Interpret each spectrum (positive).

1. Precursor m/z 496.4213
[85.1014 (20) <C6H13+> / 87.0444 (14) <C4H7O2+> / 89.0599 (81) / 95.0857 (11) <C7H11+> / 101.0600 (11) <C5H9O2+> / 109.1013 (10) <C8H13+> / 123.1168 (8) <C9H15+> / 133.0861 (44) / 140.1071 (12) / 149.0236 (17) / 154.1230 (46) <C9H16NO+> / 157.1333 (15) / 172.1333 (58) <C9H18NO2+> / 177.1128 (18) / 227.2009 (100) <C14H27O2+> / 283.1758 (21) <C12H27O7+> / 451.3631 (31) <C24H51O7+ (loss of C2H7N)> / 496.4255 (21) <precursor>]
Identity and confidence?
Ion formula C26H58NO7+; adduct and structure open. Eluted at 11.0 min.

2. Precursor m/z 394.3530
[83.0858 (4) <C6H11+> / 85.1014 (38) <C6H13+> / 89.0599 (100) / 95.0856 (4) <C7H11+> / 107.0705 (7) <C4H11O3+> / 133.0861 (53) / 151.0969 (8) <C6H15O4+> / 177.1125 (11) / 195.1230 (87) <C8H19O5+> / 280.2640 (6) <C18H34NO+> / 377.3270 (52) <C21H45O5+ (loss of NH3)>]
Which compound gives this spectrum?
Likely formula C21H44O5 ([M+NH4]+, ion C21H48NO5+). Class: Organooxygen compounds. Eluted at 11.0 min.
Chance of each structure for C21H44O5 [M+NH4]+: 2-[2-[2-(2-tridecoxyethoxy)ethoxy]ethoxy]ethanol, CCCCCCCCCCCCCOCCOCCOCCOCCO, p=0.13 | 2-[2-[2-(2-tridecan-7-yloxyethoxy)ethoxy]ethoxy]ethanol, CCCCCCC(CCCCCC)OCCOCCOCCOCCO, p=0.06 | CCCCCCCCCCCC(C)OCCOCCOCCOCCO (in silico), p=0.04 | not listed, p=0.77

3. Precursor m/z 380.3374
[85.1014 (35) <C6H13+> / 87.0442 (4) <C4H7O2+> / 89.0599 (100) / 107.0705 (6) <C4H11O3+> / 131.1069 (8) <C7H15O2+> / 133.0861 (27) / 177.1123 (6) / 195.1230 (27) <C8H19O5+> / 229.2167 (8) / 287.2585 (5) <C17H35O3+ (loss of C3H11NO2)> / 363.3110 (35) <C20H43O5+ (loss of NH3)>]
Annotation?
3,6,9,12-Tetraoxatetracosan-1-ol, CCCCCCCCCCCCOCCOCCOCCOCCO or a close isomer (C20H42O5, [M+NH4]+). Class: Organooxygen compounds. Eluted at 11.1 min.
Chance of each structure for C20H42O5 [M+NH4]+: 3,6,9,12-Tetraoxatetracosan-1-ol, CCCCCCCCCCCCOCCOCCOCCOCCO, p=0.32 | CCCCCCCCCCOCCOCCOCC(C)OCC(C)O (in silico), p=0.07 | not listed, p=0.61

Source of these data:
Source given for the study: environmental samples
Instrument: Q Exactive
Study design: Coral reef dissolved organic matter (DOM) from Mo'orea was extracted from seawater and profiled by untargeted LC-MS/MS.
Setting: coral reef, Mo'orea
Material: seawater DOM (PPL extract)
Method: Q Exactive LC-MS/MS, PPL extract
Title: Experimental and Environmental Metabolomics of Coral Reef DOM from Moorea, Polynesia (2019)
